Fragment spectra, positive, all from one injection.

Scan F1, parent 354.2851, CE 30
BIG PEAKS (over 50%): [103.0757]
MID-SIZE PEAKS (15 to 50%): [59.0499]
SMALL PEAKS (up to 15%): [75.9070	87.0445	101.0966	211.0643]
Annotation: Peaks explained: 103.0757 C5H11O2+, 87.0445 C4H7O2+, 59.0499 C3H7O+. Ion C17H40NO6+, likely [M+NH4]+ of C17H36O6; structure open. Likely class: Organooxygen compounds. (p = 0.92). Retention 741 s.
Candidates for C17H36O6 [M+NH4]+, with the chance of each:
- CCCCOCCOCCOCOCCOCCOCCCC: 40%
- something else: 60%

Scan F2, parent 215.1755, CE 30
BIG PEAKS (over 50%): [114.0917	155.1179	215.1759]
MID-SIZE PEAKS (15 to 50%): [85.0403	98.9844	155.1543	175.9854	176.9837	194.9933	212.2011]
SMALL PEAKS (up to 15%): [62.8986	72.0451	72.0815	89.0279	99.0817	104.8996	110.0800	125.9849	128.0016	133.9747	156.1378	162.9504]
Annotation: Fragment formulas: 155.1543 C9H19N2+, 155.1179 C8H15N2O+, 114.0917 C6H12NO+, 85.0403 C3H5N2O+. Ion C11H23N2O2+, likely [M+H]+ of C11H22N2O2; structure open. (p = 0.93). Retention 743 s.
Candidates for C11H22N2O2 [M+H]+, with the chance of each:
- CC(=O)CC(C)NCCCCNC(C)=O: 11%
- N-(4-acetamidobutyl)pentanamide, CCCCC(=O)NCCCCNC(C)=O (in silico): 6%
- something else: 83%

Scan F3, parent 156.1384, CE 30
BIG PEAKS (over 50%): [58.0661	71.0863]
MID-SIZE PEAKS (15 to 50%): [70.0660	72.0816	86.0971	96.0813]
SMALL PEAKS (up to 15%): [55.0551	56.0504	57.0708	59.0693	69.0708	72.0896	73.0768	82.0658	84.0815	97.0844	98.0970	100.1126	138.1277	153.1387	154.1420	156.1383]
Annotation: Fragments: 96.0813 C6H10N+, 86.0971 C5H12N+, 71.0863 C5H11+, 58.0661 C3H8N+. Ion C9H18NO+, likely [M+H]+ of C9H17NO; structure open. (p = 0.91). Retention 743 s.

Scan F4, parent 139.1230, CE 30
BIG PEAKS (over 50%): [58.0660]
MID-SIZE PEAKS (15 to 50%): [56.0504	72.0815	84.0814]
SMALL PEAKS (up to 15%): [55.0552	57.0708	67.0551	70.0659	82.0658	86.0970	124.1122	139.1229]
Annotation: Peaks explained: 84.0814 C5H10N+, 72.0815 C4H10N+, 70.0659 C4H8N+, 58.0660 C3H8N+, 57.0708 C4H9+, 56.0504 C3H6N+. Composition C8H15N2+; not identified further. (p = 1.00). Retention 745 s.

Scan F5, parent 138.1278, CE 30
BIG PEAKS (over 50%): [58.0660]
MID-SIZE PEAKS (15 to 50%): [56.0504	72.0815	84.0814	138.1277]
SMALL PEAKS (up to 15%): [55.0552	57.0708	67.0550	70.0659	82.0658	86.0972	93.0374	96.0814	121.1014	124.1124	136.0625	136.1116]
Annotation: Fragment formulas: 84.0814 C5H10N+, 72.0815 C4H10N+, 58.0660 C3H8N+. Composition C9H16N+; not identified further. (p = 0.99). Retention 745 s.

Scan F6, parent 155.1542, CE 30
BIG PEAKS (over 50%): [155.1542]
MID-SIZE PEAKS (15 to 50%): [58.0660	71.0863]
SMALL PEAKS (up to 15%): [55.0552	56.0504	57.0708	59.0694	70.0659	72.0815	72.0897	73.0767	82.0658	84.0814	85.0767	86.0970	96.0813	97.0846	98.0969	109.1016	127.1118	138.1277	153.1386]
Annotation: Fragments: 71.0863 C5H11+, 58.0660 C3H8N+. Composition C9H19N2+; not identified further. (p = 0.98). Retention 746 s.

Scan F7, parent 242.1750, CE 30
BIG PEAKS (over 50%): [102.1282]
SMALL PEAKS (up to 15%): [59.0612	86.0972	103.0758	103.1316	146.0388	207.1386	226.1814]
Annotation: Peaks explained: 207.1386 C13H19O2+, 103.0758 C5H11O2+. Ion formula probably C13H24NO3+. (p = 0.66). Retention 748 s.

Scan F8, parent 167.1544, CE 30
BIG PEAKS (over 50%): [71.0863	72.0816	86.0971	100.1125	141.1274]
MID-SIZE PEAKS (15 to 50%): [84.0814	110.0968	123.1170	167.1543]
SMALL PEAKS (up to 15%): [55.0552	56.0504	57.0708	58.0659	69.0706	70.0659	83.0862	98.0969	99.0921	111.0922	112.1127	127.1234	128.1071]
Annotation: Assigned ions: 100.1125 C6H14N+, 86.0971 C5H12N+, 72.0816 C4H10N+, 71.0863 C5H11+. Composition C10H19N2+; not identified further. (p = 0.93). Retention 749 s.

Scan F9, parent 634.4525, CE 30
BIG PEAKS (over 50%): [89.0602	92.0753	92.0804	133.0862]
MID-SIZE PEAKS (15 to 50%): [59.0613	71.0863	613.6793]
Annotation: Peaks explained: 133.0862 C6H13O3+, 89.0602 C4H9O2+. [M+NH4]+ of C33H60O10: Nonoxynol-9, CCCCCCCCCc1ccc(OCCOCCOCCOCCOCCOCCOCCOCCOCCO)cc1, or an isomer much like it. Likely class: Phenol ethers. (p = 0.96). Retention 750 s.
Candidates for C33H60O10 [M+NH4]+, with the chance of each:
- Nonoxynol-9, CCCCCCCCCc1ccc(OCCOCCOCCOCCOCCOCCOCCOCCOCCO)cc1: 43%
- something else: 57%

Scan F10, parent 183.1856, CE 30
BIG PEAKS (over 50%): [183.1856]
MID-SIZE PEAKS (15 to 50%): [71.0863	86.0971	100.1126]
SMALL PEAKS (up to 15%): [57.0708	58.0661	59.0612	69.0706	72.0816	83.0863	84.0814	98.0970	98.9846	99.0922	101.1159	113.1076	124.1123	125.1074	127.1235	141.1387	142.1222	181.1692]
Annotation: Main product ions: 100.1126 C6H14N+, 86.0971 C5H12N+. Composition C11H23N2+; not identified further. (p = 0.99). Retention 751 s.

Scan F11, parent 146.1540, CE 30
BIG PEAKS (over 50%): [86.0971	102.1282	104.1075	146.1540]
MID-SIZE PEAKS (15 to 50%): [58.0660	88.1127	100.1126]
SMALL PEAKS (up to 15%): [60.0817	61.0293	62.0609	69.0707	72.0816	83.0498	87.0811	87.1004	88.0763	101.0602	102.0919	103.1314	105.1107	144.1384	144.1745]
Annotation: Peaks explained: 104.1075 C5H14NO+, 102.1282 C6H16N+, 100.1126 C6H14N+, 88.1127 C5H14N+, 86.0971 C5H12N+, 58.0660 C3H8N+. Composition C8H20NO+; not identified further. Likely class: Organonitrogen compounds. (p = 0.93). Retention 752 s.

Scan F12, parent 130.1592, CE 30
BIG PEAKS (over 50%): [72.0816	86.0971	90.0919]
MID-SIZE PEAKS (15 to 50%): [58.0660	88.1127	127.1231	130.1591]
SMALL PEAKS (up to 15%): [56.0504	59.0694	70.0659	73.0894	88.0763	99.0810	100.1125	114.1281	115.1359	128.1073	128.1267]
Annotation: Fragment formulas: 114.1281 C7H16N+, 100.1125 C6H14N+, 88.1127 C5H14N+, 86.0971 C5H12N+, 72.0816 C4H10N+, 58.0660 C3H8N+. Composition C8H20N+; not identified further. Likely class: Organonitrogen compounds. (p = 0.95). Retention 752 s.
Candidates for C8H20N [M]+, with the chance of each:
- diethyl-methyl-propylazanium, CCC[N+](C)(CC)CC: 6%
- Tetraethylammonium, CC[N+](CC)(CC)CC: 4%
- something else: 90%

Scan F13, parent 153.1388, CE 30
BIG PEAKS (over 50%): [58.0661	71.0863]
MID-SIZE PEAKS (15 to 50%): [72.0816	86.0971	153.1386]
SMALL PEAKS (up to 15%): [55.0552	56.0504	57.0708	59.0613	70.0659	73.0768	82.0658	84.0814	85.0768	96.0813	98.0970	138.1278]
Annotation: Fragment formulas: 98.0970 C6H12N+, 96.0813 C6H10N+, 86.0971 C5H12N+, 72.0816 C4H10N+, 71.0863 C5H11+, 58.0661 C3H8N+. Composition C9H17N2+; not identified further. (p = 0.99). Retention 752 s.

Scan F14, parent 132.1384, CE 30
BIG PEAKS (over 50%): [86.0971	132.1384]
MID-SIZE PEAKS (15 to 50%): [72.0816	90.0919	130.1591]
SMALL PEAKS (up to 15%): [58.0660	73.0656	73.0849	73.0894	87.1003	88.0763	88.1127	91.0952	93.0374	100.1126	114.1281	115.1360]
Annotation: Assigned ions: 90.0919 C4H12NO+, 88.1127 C5H14N+, 86.0971 C5H12N+, 72.0816 C4H10N+. Composition C7H18NO+; not identified further. Likely class: Organonitrogen compounds. (p = 0.99). Retention 753 s.

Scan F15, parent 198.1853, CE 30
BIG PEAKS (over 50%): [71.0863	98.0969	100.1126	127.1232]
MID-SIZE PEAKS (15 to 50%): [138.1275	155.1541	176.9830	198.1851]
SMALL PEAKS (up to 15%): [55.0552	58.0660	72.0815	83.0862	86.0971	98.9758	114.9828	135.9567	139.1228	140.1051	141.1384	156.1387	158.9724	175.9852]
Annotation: Fragment formulas: 100.1126 C6H14N+, 71.0863 C5H11+. Ion C12H24NO+, likely [M+H]+ of C12H23NO; structure open. (p = 0.93). Retention 754 s.

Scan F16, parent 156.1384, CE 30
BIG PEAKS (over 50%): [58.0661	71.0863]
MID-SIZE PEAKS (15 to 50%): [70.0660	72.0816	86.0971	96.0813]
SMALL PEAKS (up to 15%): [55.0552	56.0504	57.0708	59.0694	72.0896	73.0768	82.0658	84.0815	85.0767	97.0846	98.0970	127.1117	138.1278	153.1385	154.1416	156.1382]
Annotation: Fragment formulas: 71.0863 C5H11+, 58.0661 C3H8N+. Ion C9H18NO+, likely [M+H]+ of C9H17NO; structure open. (p = 0.91). Retention 755 s.

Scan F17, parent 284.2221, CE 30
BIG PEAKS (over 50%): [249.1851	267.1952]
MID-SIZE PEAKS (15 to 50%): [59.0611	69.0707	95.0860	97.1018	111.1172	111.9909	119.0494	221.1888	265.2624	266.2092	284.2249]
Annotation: Fragment formulas: 249.1851 C16H25O2+, 119.0494 C8H7O+, 111.1172 C8H15+, 97.1018 C7H13+, 95.0860 C7H11+, 69.0707 C5H9+. Composition C16H30NO3+; not identified further. (p = 0.95). Retention 757 s.

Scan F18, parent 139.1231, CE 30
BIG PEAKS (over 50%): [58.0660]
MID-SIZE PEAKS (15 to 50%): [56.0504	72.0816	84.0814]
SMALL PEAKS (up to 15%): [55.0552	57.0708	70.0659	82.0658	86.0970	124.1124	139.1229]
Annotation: Peaks explained: 72.0816 C4H10N+, 58.0660 C3H8N+. Composition C8H15N2+; not identified further. (p = 1.00). Retention 757 s.

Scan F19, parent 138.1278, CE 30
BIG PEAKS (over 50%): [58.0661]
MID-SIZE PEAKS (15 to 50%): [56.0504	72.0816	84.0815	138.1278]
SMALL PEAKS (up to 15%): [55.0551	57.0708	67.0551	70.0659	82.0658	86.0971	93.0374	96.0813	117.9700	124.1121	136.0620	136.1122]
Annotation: Peaks explained: 84.0815 C5H10N+, 72.0816 C4H10N+, 58.0661 C3H8N+. Composition C9H16N+; not identified further. (p = 0.99). Retention 757 s.

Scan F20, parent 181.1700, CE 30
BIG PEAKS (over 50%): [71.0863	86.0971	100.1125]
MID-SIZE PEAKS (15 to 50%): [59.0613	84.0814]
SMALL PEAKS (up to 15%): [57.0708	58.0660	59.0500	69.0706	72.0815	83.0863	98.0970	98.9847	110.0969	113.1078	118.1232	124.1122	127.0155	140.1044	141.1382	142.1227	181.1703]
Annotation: Main product ions: 100.1125 C6H14N+, 71.0863 C5H11+. Composition C11H21N2+; not identified further. (p = 0.93). Retention 757 s.

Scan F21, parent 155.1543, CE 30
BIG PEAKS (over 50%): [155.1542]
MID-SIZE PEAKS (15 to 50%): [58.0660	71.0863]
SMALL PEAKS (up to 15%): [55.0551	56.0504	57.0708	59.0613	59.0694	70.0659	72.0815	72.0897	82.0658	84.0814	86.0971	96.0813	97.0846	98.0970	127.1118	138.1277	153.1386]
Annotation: Peaks explained: 96.0813 C6H10N+, 86.0971 C5H12N+, 72.0815 C4H10N+, 71.0863 C5H11+, 70.0659 C4H8N+, 58.0660 C3H8N+. Composition C9H19N2+; not identified further. (p = 0.98). Retention 758 s.

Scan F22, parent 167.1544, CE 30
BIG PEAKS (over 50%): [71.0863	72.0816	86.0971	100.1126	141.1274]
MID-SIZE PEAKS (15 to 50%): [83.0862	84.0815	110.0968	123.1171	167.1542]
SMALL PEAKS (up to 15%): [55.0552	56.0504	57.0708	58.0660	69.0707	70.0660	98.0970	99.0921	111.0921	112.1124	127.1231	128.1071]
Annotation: Main product ions: 100.1126 C6H14N+, 86.0971 C5H12N+, 71.0863 C5H11+. Composition C10H19N2+; not identified further. (p = 0.93). Retention 761 s.

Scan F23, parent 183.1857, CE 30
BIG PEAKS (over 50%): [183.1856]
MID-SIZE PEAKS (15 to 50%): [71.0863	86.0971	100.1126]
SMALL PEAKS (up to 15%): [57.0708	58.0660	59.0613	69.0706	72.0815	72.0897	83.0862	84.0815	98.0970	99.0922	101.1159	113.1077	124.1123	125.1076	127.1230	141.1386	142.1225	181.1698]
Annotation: Fragment formulas: 100.1126 C6H14N+, 86.0971 C5H12N+. Composition C11H23N2+; not identified further. (p = 0.99). Retention 763 s.

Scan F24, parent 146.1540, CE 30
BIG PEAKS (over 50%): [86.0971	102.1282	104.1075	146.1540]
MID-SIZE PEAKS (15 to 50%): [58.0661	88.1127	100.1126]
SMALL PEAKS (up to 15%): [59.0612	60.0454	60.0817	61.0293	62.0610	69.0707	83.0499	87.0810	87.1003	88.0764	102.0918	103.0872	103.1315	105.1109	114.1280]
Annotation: Assigned ions: 104.1075 C5H14NO+, 102.1282 C6H16N+, 88.1127 C5H14N+, 86.0971 C5H12N+. Composition C8H20NO+; not identified further. Likely class: Organonitrogen compounds. (p = 0.93). Retention 764 s.

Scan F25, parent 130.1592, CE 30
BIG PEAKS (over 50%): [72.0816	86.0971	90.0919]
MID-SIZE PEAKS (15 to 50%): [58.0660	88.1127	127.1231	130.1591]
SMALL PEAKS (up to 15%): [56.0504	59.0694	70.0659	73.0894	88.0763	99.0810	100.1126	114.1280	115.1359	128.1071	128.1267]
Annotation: Peaks explained: 86.0971 C5H12N+, 72.0816 C4H10N+. Composition C8H20N+; not identified further. Likely class: Organonitrogen compounds. (p = 0.95). Retention 764 s.
Candidates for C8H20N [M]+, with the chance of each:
- diethyl-methyl-propylazanium, CCC[N+](C)(CC)CC: 6%
- Tetraethylammonium, CC[N+](CC)(CC)CC: 4%
- something else: 90%

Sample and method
Organism or sample type: Homo sapiens
Mass spectrometer: Thermo Q Exactive Orbitrap
Genotype: IFITM3 overexpression
Strain: K562
Material: cultured cells
Sample metadata: chromatography: Reversed phase; ACQUITY UPLC HSS T3 (150 x 2.1mm,1.8um); group: K562 Oe-IFITM3
Dataset: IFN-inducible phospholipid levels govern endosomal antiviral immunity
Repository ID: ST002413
